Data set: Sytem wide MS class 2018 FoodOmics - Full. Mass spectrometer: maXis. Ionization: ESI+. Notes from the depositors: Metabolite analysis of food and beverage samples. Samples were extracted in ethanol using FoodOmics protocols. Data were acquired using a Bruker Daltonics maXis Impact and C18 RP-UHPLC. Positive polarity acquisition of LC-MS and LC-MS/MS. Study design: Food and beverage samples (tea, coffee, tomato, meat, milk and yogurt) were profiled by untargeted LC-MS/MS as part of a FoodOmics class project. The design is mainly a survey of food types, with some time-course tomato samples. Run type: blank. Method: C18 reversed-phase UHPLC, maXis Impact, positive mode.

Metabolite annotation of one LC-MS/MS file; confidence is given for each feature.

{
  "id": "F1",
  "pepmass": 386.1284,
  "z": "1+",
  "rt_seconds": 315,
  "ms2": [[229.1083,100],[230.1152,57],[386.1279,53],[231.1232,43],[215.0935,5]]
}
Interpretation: Ion C18H20N5O3S+, likely [M+H]+ of C18H19N5O3S; structure open. Class: Benzene and substituted derivatives.
Annotated peaks: 386.1279 C18H20N5O3S+ precursor; 231.1232 C12H15N4O+; 230.1152 C12H14N4O+•; 229.1083 C12H13N4O+; 215.0935 C11H11N4O+
Candidates for C18H19N5O3S [M+H]+, with the chance of each: Nc1ccc(S(=O)(=O)Nc2nc3ccccc3nc2N2CCOCC2)cc1, p=11%; not listed, p=89%

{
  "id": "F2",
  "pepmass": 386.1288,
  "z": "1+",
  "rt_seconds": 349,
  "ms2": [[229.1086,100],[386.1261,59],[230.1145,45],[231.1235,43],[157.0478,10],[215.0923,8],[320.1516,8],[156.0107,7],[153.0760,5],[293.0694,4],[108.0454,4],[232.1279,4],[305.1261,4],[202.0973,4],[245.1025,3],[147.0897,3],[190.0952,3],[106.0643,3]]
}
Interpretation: Ion C18H20N5O3S+, likely [M+H]+ of C18H19N5O3S; structure open. Class: Benzene and substituted derivatives.
Annotated peaks: 386.1261 C18H20N5O3S+ precursor; 320.1516 C18H18N5O+ (H2O2S lost); 293.0694 C12H13N4O3S+ (C6H7N lost); 231.1235 C12H15N4O+; 229.1086 C12H13N4O+; 215.0923 C11H11N4O+; 157.0478 C5H7N3O3+•; 156.0107 C6H6NO2S+; 153.0760 C6H9N4O+; 108.0454 C6H6NO+
Candidates for C18H19N5O3S [M+H]+, with the chance of each: Nc1ccc(S(=O)(=O)Nc2nc3ccccc3nc2N2CCOCC2)cc1, p=11%; not listed, p=89%

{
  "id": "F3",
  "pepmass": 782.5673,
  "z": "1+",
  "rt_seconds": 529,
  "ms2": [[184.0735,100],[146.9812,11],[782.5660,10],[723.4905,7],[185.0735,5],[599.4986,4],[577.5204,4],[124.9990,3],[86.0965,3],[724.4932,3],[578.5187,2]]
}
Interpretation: The ion is C42H82NNaO8P+.
Annotated peaks: 782.5660 C42H82NNaO8P+ precursor; 723.4905 C39H73NaO8P+ (C3H9N lost); 146.9812 C2H5NaO4P+

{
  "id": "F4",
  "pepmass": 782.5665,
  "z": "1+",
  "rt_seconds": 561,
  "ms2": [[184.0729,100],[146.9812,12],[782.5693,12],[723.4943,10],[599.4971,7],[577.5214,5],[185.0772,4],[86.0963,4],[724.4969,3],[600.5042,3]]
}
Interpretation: The ion is C42H82NNaO8P+.
Annotated peaks: 782.5693 C42H82NNaO8P+ precursor; 723.4943 C39H73NaO8P+ (C3H9N lost); 146.9812 C2H5NaO4P+

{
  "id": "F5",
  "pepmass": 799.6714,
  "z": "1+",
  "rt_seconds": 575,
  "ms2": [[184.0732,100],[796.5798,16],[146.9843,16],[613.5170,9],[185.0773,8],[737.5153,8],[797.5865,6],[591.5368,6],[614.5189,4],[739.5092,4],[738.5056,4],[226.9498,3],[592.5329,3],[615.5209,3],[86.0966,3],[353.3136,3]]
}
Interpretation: [M+H]+ of SM 41:2;O2, C46H91N2O6P.
Annotated peaks: 184.0732 C5H15NO4P+; 146.9843 C4H4O4P+

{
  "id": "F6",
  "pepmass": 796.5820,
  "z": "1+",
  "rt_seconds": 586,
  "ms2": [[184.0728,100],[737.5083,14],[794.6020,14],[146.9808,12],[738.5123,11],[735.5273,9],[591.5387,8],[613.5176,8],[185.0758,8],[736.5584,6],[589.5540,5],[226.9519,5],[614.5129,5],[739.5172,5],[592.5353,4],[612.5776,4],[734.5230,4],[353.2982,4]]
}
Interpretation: Tentative composition C45H83NO8P+.
Annotated peaks: 737.5083 C42H74O8P+ (C3H9N lost); 735.5273 C43H76O7P+ (C2H7NO lost); 614.5129 C39H68NO4+; 613.5176 C40H69O4+; 589.5540 C39H73O3+; 184.0728 C5H15NO4P+

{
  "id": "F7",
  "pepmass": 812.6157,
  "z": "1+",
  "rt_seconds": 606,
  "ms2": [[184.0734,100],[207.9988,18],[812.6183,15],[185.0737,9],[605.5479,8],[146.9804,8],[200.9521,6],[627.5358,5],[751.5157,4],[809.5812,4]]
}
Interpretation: Ion C46H87NO8P+, likely [M+H]+ of C46H86NO8P; structure open. Class: Glycerophospholipids.
Annotated peaks: 812.6183 C46H87NO8P+ precursor; 627.5358 C41H71O4+; 605.5479 C39H73O4+; 184.0734 C5H15NO4P+
